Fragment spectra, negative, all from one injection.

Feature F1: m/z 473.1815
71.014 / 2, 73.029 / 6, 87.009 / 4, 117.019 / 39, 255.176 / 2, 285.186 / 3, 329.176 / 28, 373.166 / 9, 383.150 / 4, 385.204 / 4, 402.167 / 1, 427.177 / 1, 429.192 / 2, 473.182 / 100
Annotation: Composition C25H29O9-; not identified further.
Assigned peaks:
- 73.029 C3H5O2-
- 87.009 C3H3O3-
- 117.019 C4H5O4-
- 255.176 C18H23O-
- 285.186 C19H25O2-
- 329.176 C20H25O4-
- 373.166 C21H25O6-
- 383.150 C22H23O6- loss of C3H6O3
- 429.192 C24H29O7- loss of CO2
- 473.182 C25H29O9- (precursor)

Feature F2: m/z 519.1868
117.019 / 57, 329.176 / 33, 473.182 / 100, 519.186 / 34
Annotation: Composition C26H31O11-; not identified further.
Assigned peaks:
- 117.019 C4H5O4-
- 329.176 C20H25O4-
- 473.182 C25H29O9- loss of CH2O2
- 519.186 C26H31O11- (precursor)

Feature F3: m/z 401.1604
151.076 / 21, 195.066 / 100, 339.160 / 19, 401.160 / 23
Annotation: Likely formula C22H26O7 ([M-H]-, ion C22H25O7-). Class: Depsides and depsidones.
Assigned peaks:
- 151.076 C9H11O2-
- 195.066 C10H11O4-
- 339.160 C21H23O4- loss of CH2O3
- 401.160 C22H25O7- (precursor)

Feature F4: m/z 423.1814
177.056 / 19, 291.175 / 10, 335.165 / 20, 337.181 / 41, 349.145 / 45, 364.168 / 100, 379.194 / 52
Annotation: Composition C25H27O6-; not identified further.
Assigned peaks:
- 177.056 C10H9O3-
- 291.175 C21H23O-
- 335.165 C22H23O3- loss of C3H4O3
- 337.181 C22H25O3- loss of C3H2O3
- 349.145 C22H21O4- loss of C3H6O2
- 364.168 C23H24O4-•

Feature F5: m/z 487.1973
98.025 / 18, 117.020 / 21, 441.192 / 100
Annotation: Composition C26H31O9-; not identified further.
Assigned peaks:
- 117.020 C4H5O4-
- 441.192 C25H29O7- loss of CH2O2

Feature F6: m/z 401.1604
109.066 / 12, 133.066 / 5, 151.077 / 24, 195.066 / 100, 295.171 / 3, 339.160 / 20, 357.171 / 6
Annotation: Composition C22H25O7-; not identified further. Class: Depsides and depsidones.
Assigned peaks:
- 109.066 C7H9O-
- 133.066 C9H9O-
- 151.077 C9H11O2-
- 195.066 C10H11O4-
- 339.160 C21H23O4- loss of CH2O3
- 357.171 C21H25O5- loss of CO2

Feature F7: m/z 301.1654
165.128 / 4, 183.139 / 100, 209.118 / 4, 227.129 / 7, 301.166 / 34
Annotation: Likely formula C15H26O6 ([M-H]-, ion C15H25O6-).
Assigned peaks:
- 165.128 C11H17O-
- 183.139 C11H19O2-
- 209.118 C12H17O3- loss of C3H8O3
- 227.129 C12H19O4- loss of C3H6O2
- 301.166 C15H25O6- (precursor)

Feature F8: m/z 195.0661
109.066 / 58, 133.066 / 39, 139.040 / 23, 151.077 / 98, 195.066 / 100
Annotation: Likely formula C10H12O4 ([M-H]-, ion C10H11O4-).
Assigned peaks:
- 109.066 C7H9O- loss of C3H2O3
- 133.066 C9H9O- loss of CH2O3
- 139.040 C7H7O3- loss of C3H4O
- 151.077 C9H11O2- loss of CO2
- 195.066 C10H11O4- (precursor)

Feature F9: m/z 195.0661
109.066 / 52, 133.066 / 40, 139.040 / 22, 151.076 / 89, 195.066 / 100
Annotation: Likely formula C10H12O4 ([M-H]-, ion C10H11O4-).
Assigned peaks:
- 109.066 C7H9O- loss of C3H2O3
- 133.066 C9H9O- loss of CH2O3
- 139.040 C7H7O3- loss of C3H4O
- 151.076 C9H11O2- loss of CO2
- 195.066 C10H11O4- (precursor)

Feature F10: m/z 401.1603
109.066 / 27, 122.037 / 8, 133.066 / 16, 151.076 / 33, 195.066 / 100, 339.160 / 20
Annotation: Composition C22H25O7-; not identified further. Class: Depsides and depsidones.
Assigned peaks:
- 109.066 C7H9O-
- 133.066 C9H9O-
- 151.076 C9H11O2-
- 195.066 C10H11O4-
- 339.160 C21H23O4- loss of CH2O3

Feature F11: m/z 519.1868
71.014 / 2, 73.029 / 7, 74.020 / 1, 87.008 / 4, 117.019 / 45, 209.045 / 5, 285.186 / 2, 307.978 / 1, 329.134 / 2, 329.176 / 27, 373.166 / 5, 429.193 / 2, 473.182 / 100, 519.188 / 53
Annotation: Composition C26H31O11-; not identified further.
Assigned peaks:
- 73.029 C3H5O2-
- 117.019 C4H5O4-
- 329.176 C20H25O4-
- 373.166 C21H25O6-
- 473.182 C25H29O9- loss of CH2O2
- 519.188 C26H31O11- (precursor)

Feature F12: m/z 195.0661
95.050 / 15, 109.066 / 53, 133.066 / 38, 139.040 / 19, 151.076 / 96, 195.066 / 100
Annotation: Composition C10H11O4-; not identified further.
Assigned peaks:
- 95.050 C6H7O-
- 109.066 C7H9O- loss of C3H2O3
- 133.066 C9H9O- loss of CH2O3
- 139.040 C7H7O3- loss of C3H4O
- 151.076 C9H11O2- loss of CO2
- 195.066 C10H11O4- (precursor)

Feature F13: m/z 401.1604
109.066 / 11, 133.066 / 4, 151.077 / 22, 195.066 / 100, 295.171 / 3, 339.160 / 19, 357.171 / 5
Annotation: Composition C22H25O7-; not identified further. Class: Depsides and depsidones.
Assigned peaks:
- 109.066 C7H9O-
- 133.066 C9H9O-
- 151.077 C9H11O2-
- 195.066 C10H11O4-
- 339.160 C21H23O4- loss of CH2O3
- 357.171 C21H25O5- loss of CO2

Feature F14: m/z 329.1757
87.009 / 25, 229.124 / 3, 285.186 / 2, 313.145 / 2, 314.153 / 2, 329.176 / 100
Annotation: Composition C20H25O4-; not identified further.
Assigned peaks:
- 87.009 C3H3O3-
- 229.124 C15H17O2-
- 285.186 C19H25O2- loss of CO2
- 313.145 C19H21O4- loss of CH4
- 329.176 C20H25O4- (precursor)

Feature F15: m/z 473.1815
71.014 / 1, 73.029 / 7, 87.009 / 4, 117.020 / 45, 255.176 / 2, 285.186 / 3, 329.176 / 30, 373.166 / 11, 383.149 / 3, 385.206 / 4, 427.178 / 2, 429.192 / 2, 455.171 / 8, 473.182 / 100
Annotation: Composition C25H29O9-; not identified further.
Assigned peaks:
- 73.029 C3H5O2-
- 87.009 C3H3O3-
- 117.020 C4H5O4-
- 255.176 C18H23O-
- 285.186 C19H25O2-
- 329.176 C20H25O4-
- 373.166 C21H25O6-
- 383.149 C22H23O6- loss of C3H6O3
- 427.178 C24H27O7- loss of CH2O2
- 429.192 C24H29O7- loss of CO2
- 455.171 C25H27O8- loss of H2O
- 473.182 C25H29O9- (precursor)

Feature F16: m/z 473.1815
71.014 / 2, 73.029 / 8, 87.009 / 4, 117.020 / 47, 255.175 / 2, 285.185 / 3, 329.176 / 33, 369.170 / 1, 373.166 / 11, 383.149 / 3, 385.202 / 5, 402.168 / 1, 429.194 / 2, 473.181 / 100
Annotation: Composition C25H29O9-; not identified further.
Assigned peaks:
- 71.014 C3H3O2-
- 73.029 C3H5O2-
- 87.009 C3H3O3-
- 117.020 C4H5O4-
- 255.175 C18H23O-
- 329.176 C20H25O4-
- 373.166 C21H25O6-
- 383.149 C22H23O6- loss of C3H6O3
- 385.202 C23H29O5- loss of C2O4
- 473.181 C25H29O9- (precursor)

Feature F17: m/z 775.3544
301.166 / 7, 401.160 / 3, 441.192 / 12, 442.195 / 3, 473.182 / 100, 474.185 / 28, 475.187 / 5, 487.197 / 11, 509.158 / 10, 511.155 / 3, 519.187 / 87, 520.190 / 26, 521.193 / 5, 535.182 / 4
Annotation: Not annotated.

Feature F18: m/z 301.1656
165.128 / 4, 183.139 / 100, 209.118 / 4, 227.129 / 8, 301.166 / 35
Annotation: Likely formula C15H26O6 ([M-H]-, ion C15H25O6-).
Assigned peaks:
- 183.139 C11H19O2-
- 209.118 C12H17O3- loss of C3H8O3
- 227.129 C12H19O4- loss of C3H6O2
- 301.166 C15H25O6- (precursor)

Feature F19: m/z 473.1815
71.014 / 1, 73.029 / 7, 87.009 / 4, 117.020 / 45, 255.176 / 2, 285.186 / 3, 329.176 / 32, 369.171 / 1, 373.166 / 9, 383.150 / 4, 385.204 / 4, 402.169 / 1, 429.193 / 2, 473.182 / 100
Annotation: Composition C25H29O9-; not identified further.
Assigned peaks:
- 73.029 C3H5O2-
- 87.009 C3H3O3-
- 117.020 C4H5O4-
- 255.176 C18H23O-
- 285.186 C19H25O2-
- 329.176 C20H25O4-
- 373.166 C21H25O6-
- 383.150 C22H23O6- loss of C3H6O3
- 429.193 C24H29O7- loss of CO2
- 473.182 C25H29O9- (precursor)

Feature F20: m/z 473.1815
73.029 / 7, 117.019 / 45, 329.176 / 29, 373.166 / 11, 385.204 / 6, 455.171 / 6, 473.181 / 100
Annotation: Composition C25H29O9-; not identified further.
Assigned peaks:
- 73.029 C3H5O2-
- 117.019 C4H5O4-
- 329.176 C20H25O4-
- 373.166 C21H25O6-
- 455.171 C25H27O8- loss of H2O
- 473.181 C25H29O9- (precursor)
